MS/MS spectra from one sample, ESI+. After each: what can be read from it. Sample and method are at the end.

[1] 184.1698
strong (>30%): 184.170 [precursor]
medium (5-30%): 83.086 [C6H11+] 97.101 [C7H13+ loss of C4H9NO] 113.108
weak (<5%): 96.081 [C6H10N+ loss of C5H12O] 98.096 [C6H12N+ loss of C5H10O] 113.964 114.965 139.123 141.139 141.983
Best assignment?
The ion is C11H22NO+. Confidence 0.99. Eluted at 9.0 min.

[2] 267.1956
strong (>30%): 249.185 [C16H25O2+ loss of H2O]
medium (5-30%): 107.086 [C8H11+] 133.101 [C10H13+] 147.117 [C11H15+] 161.133 [C12H17+] 163.148 [C12H19+] 177.164 [C13H21+ loss of C3H6O3] 189.164 [C14H21+ loss of C2H6O3] 203.180 [C15H23+ loss of CH2O2 + H2O] 213.164 [C16H21+ loss of 3 H2O] 221.190 [C15H25O+ loss of CH2O2] 231.175 [C16H23O+ loss of 2 H2O]
weak (<5%): 95.086 [C7H11+] 121.101 [C9H13+]
What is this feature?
C16H27O3+; most likely C16H26O3 as [M+H]+. No structure assigned. Confidence 0.96. Eluted at 9.1 min.

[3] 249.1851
strong (>30%): 249.185 [precursor]
medium (5-30%): 95.086 [C7H11+] 107.086 [C8H11+] 121.101 [C9H13+] 133.101 [C10H13+] 147.117 [C11H15+] 161.133 [C12H17+ loss of C4H8O2] 163.148 [C12H19+ loss of C4H6O2] 177.164 [C13H21+ loss of C3H4O2] 189.164 [C14H21+ loss of C2H4O2] 203.180 [C15H23+ loss of CH2O2] 213.164 [C16H21+ loss of 2 H2O] 221.190 [C15H25O+ loss of CO] 231.175 [C16H23O+ loss of H2O]
What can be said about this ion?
The ion is C16H25O2+. Confidence 1.00. Eluted at 9.1 min.

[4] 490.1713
strong (>30%): 473.145 [C24H25O10+ loss of NH3]
medium (5-30%): 149.023 [C8H5O3+] 193.050 [C10H9O4+] 281.102 [C14H17O6+] 341.066 [C18H13O7+] 385.092 [C20H17O8+] 429.118 [C22H21O9+ loss of C2H7NO]
weak (<5%): 175.039 237.076 [C12H13O5+] 359.077
Which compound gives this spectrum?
C24H28NO10+; most likely C24H24O10 as [M+NH4]+. No structure assigned. Class: Carboxylic acids and derivatives. Confidence 0.99. Eluted at 9.3 min.
Ranked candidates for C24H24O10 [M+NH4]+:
- O=C1OCCOCCOC(=O)c2ccc(cc2)C(=O)OCCOCCOC(=O)c2ccc1cc2, p=0.22
- O=C1OCCOCCOC(=O)c2cccc(c2)C(=O)OCCOCCOC(=O)c2cccc1c2, p=0.13
- O=C1OCCOCCOC(=O)c2ccccc2C(=O)OCCOCCOC(=O)c2ccccc21, p=0.05
- not listed, p=0.60

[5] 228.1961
strong (>30%): 81.070 [C6H9+] 83.086 [C6H11+] 95.086 [C7H11+] 100.112 [C6H14N+] 101.115 109.101 [C8H13+] 175.148 [C13H19+ loss of 2 H2O + NH3] 193.159 [C13H21O+ loss of H2O + NH3]
medium (5-30%): 93.070 [C7H9+] 97.101 [C7H13+] 111.081 [C7H11O+] 119.086 [C9H11+] 133.101 [C10H13+ loss of C3H13NO2] 210.169
What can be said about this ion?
The ion is C13H26NO2+. Class: Fatty Acyls. Confidence 1.00. Eluted at 8.4 min.

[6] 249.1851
strong (>30%): 133.101 [C10H13+] 147.117 [C11H15+] 203.180 [C15H23+ loss of CH2O2] 249.185 [precursor]
medium (5-30%): 95.086 [C7H11+] 105.070 [C8H9+] 107.086 [C8H11+] 109.101 [C8H13+] 119.086 [C9H11+] 151.075 [C9H11O2+ loss of C7H14] 161.133 [C12H17+ loss of C4H8O2] 175.112 [C12H15O+ loss of C4H10O] 189.164 [C14H21+ loss of C2H4O2] 231.175 [C16H23O+ loss of H2O]
Best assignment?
C16H25O2+; most likely C16H24O2 as [M+H]+. No structure assigned. Confidence 0.87. Eluted at 9.4 min.

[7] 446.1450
strong (>30%): 149.023 [C8H5O3+] 193.050 [C10H9O4+] 237.076 [C12H13O5+] 281.102 [C14H17O6+]
medium (5-30%): 89.060 [C4H9O2+] 133.086 [C6H13O3+] 429.118 [C22H21O9+ loss of NH3]
weak (<5%): 121.101 149.096 167.107
Which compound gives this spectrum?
C22H24NO9+; most likely C22H20O9 as [M+NH4]+. No structure assigned. Class: Carboxylic acids and derivatives. Confidence 0.99. Eluted at 9.3 min.
Ranked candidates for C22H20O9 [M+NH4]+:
- O=C1OCCOCCOC(=O)c2ccccc2C(=O)OCCOC(=O)c2ccccc21, p=0.46
- O=C1OCCOCCOC(=O)c2ccc(cc2)C(=O)OCCOC(=O)c2ccc1cc2, p=0.20
- not listed, p=0.34

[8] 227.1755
strong (>30%): 100.112 [C6H14N+] 209.165 [C12H21N2O+ loss of H2O] 227.176 [precursor]
medium (5-30%): 90.977
weak (<5%): 83.086
Annotation?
The ion is C12H23N2O2+. Confidence 1.00. Eluted at 8.5 min.

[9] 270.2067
strong (>30%): 217.159 [C15H21O+ loss of 2 H2O + NH3] 235.170 [C15H23O2+ loss of H2O + NH3]
medium (5-30%): 97.065 [C6H9O+] 119.086 [C9H11+] 121.101 [C9H13+] 133.101 [C10H13+] 147.117 [C11H15+] 159.117 [C12H15+] 173.133 [C13H17+ loss of C2H11NO3] 175.148 [C13H19+ loss of C2H9NO3] 177.128 [C12H17O+ loss of C3H11NO2] 179.107 199.148 [C15H19+ loss of H9NO3] 253.180 [C15H25O3+ loss of NH3]
Which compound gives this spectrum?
C15H28NO3+; most likely C15H24O3 as [M+NH4]+. No structure assigned. Confidence 1.00. Eluted at 9.0 min.

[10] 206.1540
strong (>30%): 133.065 [C9H9O+ loss of C4H11N] 206.154 [precursor]
medium (5-30%): 100.076 [C5H10NO+] 119.049 [C8H7O+ loss of C5H13N]
weak (<5%): 105.070 123.080
What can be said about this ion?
C13H20NO+; most likely C13H19NO as [M+H]+. No structure assigned. Class: Benzene and substituted derivatives. Confidence 0.99. Eluted at 8.6 min.

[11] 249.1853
strong (>30%): 161.096 [C11H13O+ loss of C5H12O] 231.175 [C16H23O+ loss of H2O] 249.185 [precursor]
medium (5-30%): 133.101 [C10H13+] 147.117 [C11H15+] 175.112 [C12H15O+ loss of C4H10O] 189.128 [C13H17O+ loss of C3H8O] 189.164 [C14H21+ loss of C2H4O2] 191.143 [C13H19O+ loss of C3H6O] 213.164 [C16H21+ loss of 2 H2O]
weak (<5%): 119.086 [C9H11+] 173.132 185.133 203.180
Annotation?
C16H25O2+; most likely C16H24O2 as [M+H]+. No structure assigned. Confidence 0.83. Eluted at 9.2 min.

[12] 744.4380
strong (>30%): 99.044 [C5H7O2+]
medium (5-30%): 89.060 [C4H9O2+] 133.086 [C6H13O3+]
weak (<5%): 81.070 87.044 [C4H7O2+] 99.080 143.070 177.112 357.191
Best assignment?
C34H66NO16+; most likely C34H62O16 as [M+NH4]+. No structure assigned. Confidence 0.99. Eluted at 8.6 min.

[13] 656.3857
strong (>30%): 99.044 [C5H7O2+]
medium (5-30%): 89.060 [C4H9O2+] 99.081 [C6H11O+] 133.086 [C6H13O3+] 177.112 [C8H17O4+] 347.207 [C17H31O7+] 445.243
weak (<5%): 81.070 87.044 [C4H7O2+] 143.070 195.122 231.124
Annotation?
C30H58NO14+; most likely C30H54O14 as [M+NH4]+. No structure assigned. Class: Carboxylic acids and derivatives. Confidence 0.98. Eluted at 8.4 min.

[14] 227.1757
strong (>30%): 100.112 [C6H14N+] 209.165 [C12H21N2O+ loss of H2O] 227.176 [precursor]
medium (5-30%): 90.977
weak (<5%): 83.086
What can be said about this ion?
The ion is C12H23N2O2+. Confidence 1.00. Eluted at 9.3 min.

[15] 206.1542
strong (>30%): 133.065 [C9H9O+ loss of C4H11N] 206.154 [precursor]
medium (5-30%): 100.076 [C5H10NO+]
weak (<5%): 119.049 123.081
What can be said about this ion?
C13H20NO+; most likely C13H19NO as [M+H]+. No structure assigned. Class: Benzene and substituted derivatives. Confidence 0.99. Eluted at 9.0 min.

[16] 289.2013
strong (>30%): 109.101 [C8H13+] 199.133 [C11H19O3+ loss of C4H10O2] 213.149 [C12H21O3+ loss of C3H8O2]
medium (5-30%): 91.054 [C7H7+] 93.070 [C7H9+] 95.086 [C7H11+] 99.044 [C5H7O2+] 103.039 [C4H7O3+] 103.075 [C5H11O2+] 119.086 [C9H11+] 121.101 [C9H13+] 137.096 [C9H13O+] 181.122
weak (<5%): 81.070
Which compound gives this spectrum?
C15H29O5+; most likely C15H28O5 as [M+H]+. No structure assigned. Confidence 0.94. Eluted at 9.3 min.

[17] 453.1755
strong (>30%): 155.070 [C8H11O3+] 173.081 [C8H13O4+] 217.107 [C10H17O5+] 453.169
medium (5-30%): 83.049 [C5H7O+] 89.060 [C4H9O2+] 111.044 [C6H7O2+] 149.023 [C8H5O3+] 193.050 [C10H9O4+] 209.165 210.150 261.134 [C12H21O6+] 435.334
weak (<5%): 127.076 [C7H11O2+]
Best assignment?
Best ion formula, uncertain: C22H29O10+. Class: Carboxylic acids and derivatives. Confidence 0.85. Eluted at 8.4 min.

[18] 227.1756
strong (>30%): 100.112 [C6H14N+] 209.165 [C12H21N2O+ loss of H2O] 227.176 [precursor]
weak (<5%): 83.086 [C6H11+] 90.977
What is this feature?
The ion is C12H23N2O2+. Confidence 1.00. Eluted at 8.7 min.

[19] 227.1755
strong (>30%): 100.112 [C6H14N+] 209.165 [C12H21N2O+ loss of H2O] 227.176 [precursor]
medium (5-30%): 90.977
weak (<5%): 83.086 [C6H11+]
Best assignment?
The ion is C12H23N2O2+. Confidence 1.00. Eluted at 8.8 min.

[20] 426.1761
strong (>30%): 155.070 [C8H11O3+] 173.081 [C8H13O4+] 217.107 [C10H17O5+] 261.134 [C12H21O6+]
medium (5-30%): 83.049 [C5H7O+] 89.060 [C4H9O2+] 99.044 [C5H7O2+] 111.044 [C6H7O2+] 409.150 [C20H25O9+ loss of NH3]
weak (<5%): 101.060 129.055 [C6H9O3+] 149.024 193.050 199.097
What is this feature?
C20H28NO9+; most likely C20H24O9 as [M+NH4]+. No structure assigned. Class: Carboxylic acids and derivatives. Confidence 0.99. Eluted at 8.5 min.
Ranked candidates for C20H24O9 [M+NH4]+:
- O=C1CCCCC(=O)OCCOC(=O)c2ccccc2C(=O)OCCOCCO1, p=0.42
- O=C1CCCCC(=O)OCCOC(=O)c2cccc(c2)C(=O)OCCOCCO1, p=0.12
- not listed, p=0.46

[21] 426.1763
strong (>30%): 155.070 [C8H11O3+] 193.050 [C10H9O4+] 409.150 [C20H25O9+ loss of NH3]
medium (5-30%): 149.023 [C8H5O3+] 237.076 [C12H13O5+] 281.102 [C14H17O6+] 365.124 [C18H21O8+ loss of C2H7NO]
weak (<5%): 83.049 111.044 127.076 355.266
What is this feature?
C20H28NO9+; most likely C20H24O9 as [M+NH4]+. No structure assigned. Class: Carboxylic acids and derivatives. Confidence 0.94. Eluted at 8.9 min.
Ranked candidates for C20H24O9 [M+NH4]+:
- O=C1CCCCC(=O)OCCOC(=O)c2cccc(c2)C(=O)OCCOCCO1, p=0.10
- O=C1CCCCC(=O)OCCOC(=O)c2ccccc2C(=O)OCCOCCO1, p=0.05
- not listed, p=0.85

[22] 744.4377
strong (>30%): 99.044 [C5H7O2+]
medium (5-30%): 87.044 [C4H7O2+] 89.060 [C4H9O2+] 133.086 [C6H13O3+]
weak (<5%): 81.070 99.081 143.071 177.112 [C8H17O4+] 435.260 445.244
Best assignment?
C34H66NO16+; most likely C34H62O16 as [M+NH4]+. No structure assigned. Confidence 0.99. Eluted at 8.5 min.

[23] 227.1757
strong (>30%): 100.112 [C6H14N+] 209.165 [C12H21N2O+ loss of H2O] 227.176 [precursor]
medium (5-30%): 90.977
weak (<5%): 83.086 [C6H11+]
What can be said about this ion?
The ion is C12H23N2O2+. Confidence 1.00. Eluted at 8.9 min.

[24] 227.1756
strong (>30%): 100.112 [C6H14N+] 209.165 [C12H21N2O+ loss of H2O] 227.176 [precursor]
medium (5-30%): 90.977 91.054 [C7H7+] 92.058
weak (<5%): 83.086 [C6H11+]
Identity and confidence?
The ion is C12H23N2O2+. Confidence 1.00. Eluted at 9.2 min.

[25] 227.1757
strong (>30%): 100.112 [C6H14N+] 209.165 [C12H21N2O+ loss of H2O] 227.176 [precursor]
medium (5-30%): 90.977
weak (<5%): 83.086 209.096
Identity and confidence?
The ion is C12H23N2O2+. Confidence 1.00. Eluted at 9.0 min.

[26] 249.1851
strong (>30%): 189.164 [C14H21+ loss of C2H4O2] 231.175 [C16H23O+ loss of H2O] 249.185 [precursor]
medium (5-30%): 95.086 [C7H11+] 109.101 [C8H13+] 119.086 [C9H11+] 133.101 [C10H13+] 147.081 [C10H11O+] 147.117 [C11H15+] 173.133 [C13H17+ loss of C3H8O2] 175.076 175.112 [C12H15O+ loss of C4H10O] 207.174 [C14H23O+ loss of C2H2O] 213.164 [C16H21+ loss of 2 H2O]
Best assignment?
The ion is C16H25O2+. Confidence 1.00. Eluted at 8.4 min.

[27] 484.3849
strong (>30%): 89.060 [C4H9O2+] 133.086 [C6H13O3+] 449.348 [C24H49O7+ loss of H2O + NH3]
medium (5-30%): 81.070 [C6H9+] 83.086 [C6H11+] 95.086 [C7H11+] 97.102 [C7H13+] 101.060 [C5H9O2+] 109.101 [C8H13+] 111.117 [C8H15+] 137.097 [C9H13O+] 177.112 [C8H17O4+] 255.233 [C16H31O2+] 283.176 [C12H27O7+]
Which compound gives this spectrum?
C24H54NO8+; most likely C24H50O8 as [M+NH4]+. No structure assigned. Confidence 0.99. Eluted at 9.1 min.
Ranked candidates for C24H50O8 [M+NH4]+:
- CCCCCCCCCCC(O)COCCOCCOCCOCCOCCOCCO, p=0.48
- OCCCCCCCCCCCCOCCOCCOCCOCCOCCOCCO, p=0.04
- not listed, p=0.48

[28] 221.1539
strong (>30%): 95.049 [C6H7O+]
medium (5-30%): 90.977 93.070 [C7H9+] 119.086 [C9H11+] 121.102 [C9H13+] 133.101 [C10H13+ loss of C4H8O2] 145.101 [C11H13+ loss of C3H8O2] 161.096 [C11H13O+ loss of C3H8O] 161.133 [C12H17+ loss of C2H4O2] 163.112 [C11H15O+ loss of C3H6O] 185.133 [C14H17+ loss of 2 H2O] 203.143 [C14H19O+ loss of H2O] 221.154 [precursor]
weak (<5%): 81.034 [C5H5O+]
Annotation?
The ion is C14H21O2+. Confidence 1.00. Eluted at 9.0 min.

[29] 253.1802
strong (>30%): 95.086 [C7H11+] 107.086 [C8H11+] 119.086 [C9H11+] 121.101 [C9H13+] 133.101 [C10H13+] 175.149 [C13H19+ loss of C2H6O3] 189.164 [C14H21+ loss of CH2O2 + H2O] 217.159 [C15H21O+ loss of 2 H2O] 235.170 [C15H23O2+ loss of H2O] 253.181 [precursor]
medium (5-30%): 109.101 [C8H13+] 153.091 [C9H13O2+] 159.118 [C12H15+ loss of C3H10O3] 199.149 [C15H19+ loss of 3 H2O]
Best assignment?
The ion is C15H25O3+. Confidence 1.00. Eluted at 8.9 min.

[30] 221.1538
strong (>30%): 161.133 [C12H17+ loss of C2H4O2] 179.143 [C12H19O+ loss of C2H2O] 203.143 [C14H19O+ loss of H2O] 221.154 [precursor]
medium (5-30%): 105.070 [C8H9+] 119.086 [C9H11+] 133.101 [C10H13+ loss of C4H8O2] 135.117 [C10H15+ loss of C4H6O2] 145.101 [C11H13+ loss of C3H8O2] 159.117 [C12H15+ loss of C2H6O2] 175.148 [C13H19+ loss of CH2O2] 185.133 [C14H17+ loss of 2 H2O]
weak (<5%): 90.977 121.101 [C9H13+]
What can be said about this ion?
The ion is C14H21O2+. May be an in-source fragment. Confidence 0.99. Eluted at 8.5 min.

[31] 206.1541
strong (>30%): 133.065 [C9H9O+ loss of C4H11N] 206.154 [precursor]
medium (5-30%): 100.076 [C5H10NO+]
weak (<5%): 105.070 [C8H9+] 123.081
Which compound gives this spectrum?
C13H20NO+; most likely C13H19NO as [M+H]+. No structure assigned. Class: Benzene and substituted derivatives. Confidence 0.99. Eluted at 8.4 min.

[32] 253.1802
strong (>30%): 85.065 [C5H9O+] 95.086 [C7H11+] 107.086 [C8H11+] 119.086 [C9H11+] 121.101 [C9H13+] 127.075 [C7H11O2+] 133.101 [C10H13+] 159.117 [C12H15+ loss of C3H10O3] 175.148 [C13H19+ loss of C2H6O3] 199.148 [C15H19+ loss of 3 H2O] 217.159 [C15H21O+ loss of 2 H2O] 235.170 [C15H23O2+ loss of H2O]
medium (5-30%): 177.128 [C12H17O+ loss of C3H8O2] 209.154 [C13H21O2+ loss of C2H4O]
Best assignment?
The ion is C15H25O3+. Confidence 1.00. Eluted at 9.0 min.

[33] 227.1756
strong (>30%): 100.112 [C6H14N+] 227.176 [precursor]
medium (5-30%): 90.977 209.166 [C12H21N2O+ loss of H2O]
weak (<5%): 83.086 [C6H11+] 123.081
What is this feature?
The ion is C12H23N2O2+. Confidence 1.00. Eluted at 8.4 min.

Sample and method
Source given for the study: environmental samples
Instrument: Q Exactive
Study design: Environmental dissolved organic matter (DOM) samples were collected from coral reefs in Mo'orea, Polynesia in 2021, apparently in a diel sampling design.
Setting: coral reef
Material: reef water dissolved organic matter
Title: Moorea2021 Diel PearlJam Recharge
